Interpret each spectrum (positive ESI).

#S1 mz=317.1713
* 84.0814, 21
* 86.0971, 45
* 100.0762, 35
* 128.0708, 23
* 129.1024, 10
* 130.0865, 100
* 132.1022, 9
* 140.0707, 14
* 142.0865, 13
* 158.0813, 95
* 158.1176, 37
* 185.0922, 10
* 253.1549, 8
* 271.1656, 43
Peaks explained: 158.0813 C7H12NO3+, 130.0865 C6H12NO2+, 86.0971 C5H12N+. Tentative composition C14H25N2O6+. Confidence 0.67. Eluted at 3.2 min.

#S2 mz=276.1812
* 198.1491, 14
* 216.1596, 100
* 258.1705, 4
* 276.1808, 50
Peaks explained: 216.1596 C11H22NO3+, 198.1491 C11H20NO2+. Likely formula C13H25NO5 ([M+H]+, ion C13H26NO5+). Confidence 0.95. Eluted at 3.2 min.

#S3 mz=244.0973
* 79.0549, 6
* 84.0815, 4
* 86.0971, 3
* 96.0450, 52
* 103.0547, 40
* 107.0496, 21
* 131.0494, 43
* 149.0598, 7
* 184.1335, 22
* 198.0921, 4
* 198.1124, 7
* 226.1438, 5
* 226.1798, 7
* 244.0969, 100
Main product ions: 131.0494 C9H7O+, 103.0547 C8H7+, 96.0450 C5H6NO+. The ion is C14H14NO3+. Confidence 0.94. Eluted at 3.2 min.
Chance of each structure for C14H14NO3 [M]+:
2-(3-hydroxypyridin-1-ium-1-yl)-3-phenylpropanoate, O=C(O)C(Cc1ccccc1)[n+]1cccc(O)c1: 0.30
something else: 0.70

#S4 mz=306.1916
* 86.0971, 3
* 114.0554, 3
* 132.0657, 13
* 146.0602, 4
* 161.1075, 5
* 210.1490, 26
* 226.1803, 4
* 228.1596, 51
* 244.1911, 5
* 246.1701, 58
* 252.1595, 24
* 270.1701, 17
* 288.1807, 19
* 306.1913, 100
Fragments: 246.1701 C12H24NO4+, 228.1596 C12H22NO3+. Likely formula C14H27NO6 ([M+H]+, ion C14H28NO6+). Confidence 0.96. Eluted at 3.2 min.

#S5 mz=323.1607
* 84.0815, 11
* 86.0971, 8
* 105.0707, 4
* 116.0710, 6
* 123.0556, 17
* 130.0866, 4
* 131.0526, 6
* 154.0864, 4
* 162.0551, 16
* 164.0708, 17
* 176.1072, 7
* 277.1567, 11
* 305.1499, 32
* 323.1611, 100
Assigned ions: 305.1499 C16H21N2O4+, 164.0708 C9H10NO2+, 162.0551 C9H8NO2+, 123.0556 C6H7N2O+, 86.0971 C5H12N+, 84.0815 C5H10N+. Tentative composition C16H23N2O5+. Confidence 0.74. Eluted at 3.2 min.

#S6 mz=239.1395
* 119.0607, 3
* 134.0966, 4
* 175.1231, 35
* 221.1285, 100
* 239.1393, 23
Fragments: 221.1285 C12H17N2O2+, 175.1231 C11H15N2+, 134.0966 C9H12N+. Likely formula C12H18N2O3 ([M+H]+, ion C12H19N2O3+). Confidence 0.83. Eluted at 3.2 min.

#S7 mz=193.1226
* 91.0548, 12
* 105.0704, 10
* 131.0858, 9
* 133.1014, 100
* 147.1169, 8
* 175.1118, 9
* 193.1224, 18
Assigned ions: 133.1014 C10H13+, 131.0858 C10H11+, 105.0704 C8H9+, 91.0548 C7H7+. The ion is C12H17O2+. Confidence 1.00. Eluted at 3.2 min.

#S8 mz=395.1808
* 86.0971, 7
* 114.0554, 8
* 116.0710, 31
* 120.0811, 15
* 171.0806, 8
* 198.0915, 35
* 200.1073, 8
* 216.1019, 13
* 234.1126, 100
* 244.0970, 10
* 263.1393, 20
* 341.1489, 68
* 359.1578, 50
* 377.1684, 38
Fragment formulas: 341.1489 C19H21N2O4+, 263.1393 C14H19N2O3+, 234.1126 C13H16NO3+, 198.0915 C13H12NO+, 120.0811 C8H10N+, 116.0710 C5H10NO2+. Likely formula C19H26N2O7 ([M+H]+, ion C19H27N2O7+). Class: Carboxylic acids and derivatives. Confidence 0.97. Eluted at 3.2 min.

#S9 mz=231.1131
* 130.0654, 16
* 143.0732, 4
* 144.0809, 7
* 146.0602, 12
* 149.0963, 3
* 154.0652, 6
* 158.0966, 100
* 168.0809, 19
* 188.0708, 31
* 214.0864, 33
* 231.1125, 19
The precursor loses H3N (ammonia) to 214.0864. [M+H]+, C13H14N2O2, CC1NC(C(=O)O)Cc2c1[nH]c1ccccc21, Tetrahydroharman-3-carboxylic acid [level 2] Isomers are not excluded. Eluted at 3.3 min.

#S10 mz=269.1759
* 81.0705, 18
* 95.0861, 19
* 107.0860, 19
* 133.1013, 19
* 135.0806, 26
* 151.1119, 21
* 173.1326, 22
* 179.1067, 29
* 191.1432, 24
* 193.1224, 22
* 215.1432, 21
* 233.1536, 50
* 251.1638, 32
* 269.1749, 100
Peaks explained: 251.1638 C15H23O3+, 233.1536 C15H21O2+. Likely formula C15H24O4 ([M+H]+, ion C15H25O4+). Confidence 0.89. Eluted at 3.3 min.
Chance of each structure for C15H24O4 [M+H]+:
Deoxydihydro-artemisinin, CC1CCC2C(C)C(O)OC3OC4(C)CCC1C32O4: 0.07
CC1CCC2C(C)COC3OC4(C)CCC1C32OO4: 0.03
something else: 0.90

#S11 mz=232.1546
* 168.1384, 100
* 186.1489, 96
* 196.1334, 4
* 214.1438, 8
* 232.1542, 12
The ion is C11H22NO4+. Confidence 1.00. Eluted at 3.3 min.

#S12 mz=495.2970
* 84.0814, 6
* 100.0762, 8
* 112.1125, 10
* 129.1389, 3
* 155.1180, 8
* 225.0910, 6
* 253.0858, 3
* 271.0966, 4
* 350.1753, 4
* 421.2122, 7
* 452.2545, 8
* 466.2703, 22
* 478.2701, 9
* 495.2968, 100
Assigned ions: 478.2701 C28H36N3O4+, 466.2703 C27H36N3O4+, 452.2545 C26H34N3O4+, 155.1180 C8H15N2O+, 112.1125 C7H14N+, 100.0762 C5H10NO+. Likely formula C28H38N4O4 ([M+H]+, ion C28H39N4O4+). Confidence 0.99. Eluted at 3.3 min.
Chance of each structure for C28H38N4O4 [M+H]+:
O=C1CC2NCCCNCCCCN(CCCN1)C(=O)CCc1ccc(O)c(c1)Oc1ccc2cc1 (in silico): 0.18
something else: 0.82

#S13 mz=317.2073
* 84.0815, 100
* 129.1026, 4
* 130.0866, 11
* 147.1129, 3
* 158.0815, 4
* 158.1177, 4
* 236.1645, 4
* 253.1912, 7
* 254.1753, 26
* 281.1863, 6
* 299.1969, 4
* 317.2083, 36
Fragment formulas: 281.1863 C15H25N2O3+, 254.1753 C14H24NO3+, 253.1912 C14H25N2O2+, 236.1645 C14H22NO2+, 130.0866 C6H12NO2+, 84.0815 C5H10N+. Tentative composition C15H29N2O5+. Confidence 0.61. Eluted at 3.3 min.
Chance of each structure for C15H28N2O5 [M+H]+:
9-[[(5S)-5-amino-5-carboxypentyl]amino]-9-oxononanoic acid, NC(CCCCNC(=O)CCCCCCCC(=O)O)C(=O)O: 0.30
9-[[(1S)-5-amino-1-carboxypentyl]amino]-9-oxononanoic acid, NCCCCC(NC(=O)CCCCCCCC(=O)O)C(=O)O (in silico): 0.06
something else: 0.64

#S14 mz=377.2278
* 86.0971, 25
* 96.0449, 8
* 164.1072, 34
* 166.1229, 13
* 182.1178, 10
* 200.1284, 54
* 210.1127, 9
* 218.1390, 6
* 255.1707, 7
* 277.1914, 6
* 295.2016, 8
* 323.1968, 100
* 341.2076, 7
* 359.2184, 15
Peaks explained: 359.2184 C17H31N2O6+, 323.1968 C17H27N2O4+, 200.1284 C10H18NO3+, 166.1229 C10H16NO+, 164.1072 C10H14NO+, 86.0971 C5H12N+. Likely formula C17H32N2O7 ([M+H]+, ion C17H33N2O7+). Confidence 0.87. Eluted at 3.3 min.

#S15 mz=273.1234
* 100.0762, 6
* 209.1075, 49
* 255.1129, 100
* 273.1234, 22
Main product ions: 255.1129 C15H15N2O2+, 209.1075 C14H13N2+, 100.0762 C5H10NO+. Likely formula C15H16N2O3 ([M+H]+, ion C15H17N2O3+). Class: Carboxylic acids and derivatives. Confidence 0.80. Eluted at 3.4 min.

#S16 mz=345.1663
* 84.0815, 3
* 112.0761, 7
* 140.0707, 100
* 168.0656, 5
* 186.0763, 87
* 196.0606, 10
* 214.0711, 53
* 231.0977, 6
Assigned ions: 186.0763 C8H12NO4+, 140.0707 C7H10NO2+. Level 4: C15H24N2O7 | [M+H]+. Eluted at 3.4 min.

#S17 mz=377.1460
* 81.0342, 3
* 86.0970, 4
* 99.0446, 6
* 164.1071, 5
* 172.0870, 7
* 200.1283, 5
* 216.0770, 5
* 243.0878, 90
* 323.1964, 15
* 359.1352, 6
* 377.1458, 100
Neutral losses: H2O (water) to 359.1352. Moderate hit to Riboflavin, Cc1cc2nc3c(O)nc(=O)nc-3n(CC(O)C(O)C(O)CO)c2cc1C; C17H20N4O6 as [M+H]+. The formula is firmer than the structure. Eluted at 3.4 min.

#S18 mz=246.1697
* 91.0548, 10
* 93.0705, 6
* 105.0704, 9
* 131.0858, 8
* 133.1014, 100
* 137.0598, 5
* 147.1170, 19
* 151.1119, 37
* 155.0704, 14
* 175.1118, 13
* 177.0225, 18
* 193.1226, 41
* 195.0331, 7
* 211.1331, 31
Fragments: 211.1331 C12H19O3+, 193.1226 C12H17O2+, 175.1118 C12H15O+, 151.1119 C10H15O+, 147.1170 C11H15+, 133.1014 C10H13+. The ion is C12H24NO4+. Confidence 1.00. Eluted at 3.5 min.

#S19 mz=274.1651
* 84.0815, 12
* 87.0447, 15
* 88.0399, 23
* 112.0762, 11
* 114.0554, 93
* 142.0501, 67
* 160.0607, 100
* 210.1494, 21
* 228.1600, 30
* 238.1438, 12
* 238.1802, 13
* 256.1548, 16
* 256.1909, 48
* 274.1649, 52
Fragments: 228.1600 C12H22NO3+, 210.1494 C12H20NO2+, 160.0607 C6H10NO4+, 142.0501 C6H8NO3+, 114.0554 C5H8NO2+, 88.0399 C3H6NO2+. Likely formula C13H23NO5 ([M+H]+, ion C13H24NO5+). Class: Carboxylic acids and derivatives. Confidence 0.95. Eluted at 3.5 min.

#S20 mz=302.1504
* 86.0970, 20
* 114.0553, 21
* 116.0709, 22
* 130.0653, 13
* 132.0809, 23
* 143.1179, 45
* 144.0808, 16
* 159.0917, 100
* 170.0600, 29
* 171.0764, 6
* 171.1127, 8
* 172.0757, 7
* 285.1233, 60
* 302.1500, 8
Fragment formulas: 285.1233 C16H17N2O3+, 159.0917 C10H11N2+. Level 3: C16H19N3O3 | [M+H]+ | trp-pro or isomer | NC(Cc1c[nH]c2ccccc12)C(=O)N1CCCC1C(=O)O. Eluted at 3.5 min.

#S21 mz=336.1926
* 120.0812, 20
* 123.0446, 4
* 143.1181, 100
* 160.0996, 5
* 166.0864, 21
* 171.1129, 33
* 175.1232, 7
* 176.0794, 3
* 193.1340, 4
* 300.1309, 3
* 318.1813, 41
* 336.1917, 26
Assigned ions: 318.1813 C17H24N3O3+, 175.1232 C11H15N2+, 171.1129 C8H15N2O2+, 166.0864 C9H12NO2+, 143.1181 C7H15N2O+, 120.0812 C8H10N+. Likely formula C17H25N3O4 ([M+H]+, ion C17H26N3O4+). Confidence 0.77. Eluted at 3.5 min.
Chance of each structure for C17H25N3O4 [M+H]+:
Gly-Leu-Phe, CC(C)CC(NC(=O)CN)C(=O)NC(Cc1ccccc1)C(=O)O: 0.13
CC(C)CC(N)C(=O)N(C(=O)CN)C(Cc1ccccc1)C(=O)O: 0.04
something else: 0.83

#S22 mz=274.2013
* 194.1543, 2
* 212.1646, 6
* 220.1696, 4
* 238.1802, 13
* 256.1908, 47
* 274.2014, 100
Likely formula C14H27NO4 ([M+H]+, ion C14H28NO4+). Confidence 0.96. Eluted at 3.5 min.

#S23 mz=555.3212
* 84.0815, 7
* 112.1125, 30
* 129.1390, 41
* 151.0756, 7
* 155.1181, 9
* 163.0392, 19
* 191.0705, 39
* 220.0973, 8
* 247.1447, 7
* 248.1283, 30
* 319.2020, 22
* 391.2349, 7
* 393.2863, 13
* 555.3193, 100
Fragments: 319.2020 C18H27N2O3+, 248.1283 C14H18NO3+, 191.0705 C11H11O3+, 163.0392 C9H7O3+, 129.1390 C7H17N2+, 112.1125 C7H14N+. Likely formula C30H42N4O6 ([M+H]+, ion C30H43N4O6+). Confidence 0.94. Eluted at 3.5 min.

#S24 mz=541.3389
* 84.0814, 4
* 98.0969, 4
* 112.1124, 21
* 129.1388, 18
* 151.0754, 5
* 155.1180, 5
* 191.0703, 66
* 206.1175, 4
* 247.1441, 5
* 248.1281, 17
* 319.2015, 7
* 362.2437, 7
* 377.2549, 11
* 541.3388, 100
Main product ions: 377.2549 C20H33N4O3+, 319.2015 C18H27N2O3+, 248.1281 C14H18NO3+, 191.0703 C11H11O3+, 129.1388 C7H17N2+, 112.1124 C7H14N+. Likely formula C30H44N4O5 ([M+H]+, ion C30H45N4O5+). Confidence 0.90. Eluted at 3.6 min.

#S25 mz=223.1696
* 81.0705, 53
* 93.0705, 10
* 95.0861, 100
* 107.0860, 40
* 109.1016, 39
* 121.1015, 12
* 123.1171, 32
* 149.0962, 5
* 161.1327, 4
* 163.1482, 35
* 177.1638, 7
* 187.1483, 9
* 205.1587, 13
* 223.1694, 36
Main product ions: 163.1482 C12H19+, 123.1171 C9H15+, 109.1016 C8H13+, 107.0860 C8H11+, 95.0861 C7H11+, 81.0705 C6H9+. The ion is C14H23O2+. Confidence 1.00. Eluted at 3.6 min.

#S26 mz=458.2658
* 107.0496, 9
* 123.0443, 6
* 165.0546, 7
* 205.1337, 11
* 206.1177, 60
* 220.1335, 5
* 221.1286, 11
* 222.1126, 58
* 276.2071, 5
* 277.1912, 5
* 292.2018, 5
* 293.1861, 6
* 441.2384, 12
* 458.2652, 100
Fragment formulas: 222.1126 C12H16NO3+, 206.1177 C12H16NO2+. Likely formula C25H35N3O5 ([M+H]+, ion C25H36N3O5+). Confidence 0.93. Eluted at 3.6 min.
Chance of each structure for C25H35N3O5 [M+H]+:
NCCCCN(CCCNC(=O)CCc1ccc(O)cc1)C(=O)CCc1ccc(O)c(O)c1 (in silico): 0.05
O=C(CCc1ccc(O)c(O)c1)NCCCCNCCCNC(=O)CCc1ccc(O)cc1 (in silico): 0.05
something else: 0.90

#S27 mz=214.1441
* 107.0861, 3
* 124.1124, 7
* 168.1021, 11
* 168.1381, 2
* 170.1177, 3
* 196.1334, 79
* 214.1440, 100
Fragments: 196.1334 C11H18NO2+, 168.1021 C9H14NO2+. The ion is C11H20NO3+. Confidence 0.99. Eluted at 3.6 min.

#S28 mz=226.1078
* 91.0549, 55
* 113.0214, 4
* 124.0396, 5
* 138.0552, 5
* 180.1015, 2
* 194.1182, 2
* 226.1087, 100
Main product ions: 138.0552 C7H8NO2+, 124.0396 C6H6NO2+, 91.0549 C7H7+. The ion is C11H16NO4+. Confidence 1.00. Eluted at 3.6 min.

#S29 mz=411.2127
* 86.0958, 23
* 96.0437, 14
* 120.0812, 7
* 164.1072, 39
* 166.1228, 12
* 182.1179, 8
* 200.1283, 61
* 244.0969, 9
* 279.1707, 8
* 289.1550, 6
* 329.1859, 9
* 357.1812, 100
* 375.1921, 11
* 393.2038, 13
Assigned ions: 357.1812 C20H25N2O4+, 200.1283 C10H18NO3+. Likely formula C20H30N2O7 ([M+H]+, ion C20H31N2O7+). Class: Carboxylic acids and derivatives. Confidence 0.96. Eluted at 3.6 min.

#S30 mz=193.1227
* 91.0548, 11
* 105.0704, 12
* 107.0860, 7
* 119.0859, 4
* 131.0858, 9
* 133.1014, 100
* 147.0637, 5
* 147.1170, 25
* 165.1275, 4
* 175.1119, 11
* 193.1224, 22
Main product ions: 147.1170 C11H15+, 133.1014 C10H13+, 105.0704 C8H9+. The ion is C12H17O2+. Confidence 1.00. Eluted at 3.6 min.

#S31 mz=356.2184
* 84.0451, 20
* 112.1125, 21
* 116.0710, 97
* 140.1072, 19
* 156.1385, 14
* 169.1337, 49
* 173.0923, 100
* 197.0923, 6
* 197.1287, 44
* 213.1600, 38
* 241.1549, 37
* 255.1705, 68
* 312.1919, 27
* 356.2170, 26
Fragments: 255.1705 C13H23N2O3+, 213.1600 C11H21N2O2+, 197.1287 C10H17N2O2+, 173.0923 C7H13N2O3+, 169.1337 C9H17N2O+, 116.0710 C5H10NO2+. Tentative composition C17H30N3O5+. Confidence 0.54. Eluted at 3.6 min.

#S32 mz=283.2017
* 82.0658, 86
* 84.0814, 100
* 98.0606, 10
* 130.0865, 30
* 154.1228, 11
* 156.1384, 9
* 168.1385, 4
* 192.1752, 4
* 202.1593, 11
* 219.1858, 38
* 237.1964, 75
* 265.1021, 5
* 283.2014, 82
Assigned ions: 237.1964 C14H25N2O+, 84.0814 C5H10N+, 82.0658 C5H8N+. The ion is C15H27N2O3+. Confidence 0.96. Eluted at 3.6 min.

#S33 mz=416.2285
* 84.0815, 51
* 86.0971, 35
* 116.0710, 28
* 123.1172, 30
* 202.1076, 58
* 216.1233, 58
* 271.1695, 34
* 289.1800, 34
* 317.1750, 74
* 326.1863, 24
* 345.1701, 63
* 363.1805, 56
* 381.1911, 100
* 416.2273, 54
Assigned ions: 381.1911 C20H29O7+, 317.1750 C19H25O4+. The ion is C20H34NO8+. Confidence 0.99. Eluted at 3.7 min.

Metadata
Source: Mus musculus
Acquired on: Q Exactive
Study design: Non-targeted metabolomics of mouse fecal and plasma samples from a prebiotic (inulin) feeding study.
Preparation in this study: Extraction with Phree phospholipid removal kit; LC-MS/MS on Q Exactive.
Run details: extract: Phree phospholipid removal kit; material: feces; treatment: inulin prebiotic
Title: Plasma and Fecal Samples
Tags: metabolomics, plasma
MassIVE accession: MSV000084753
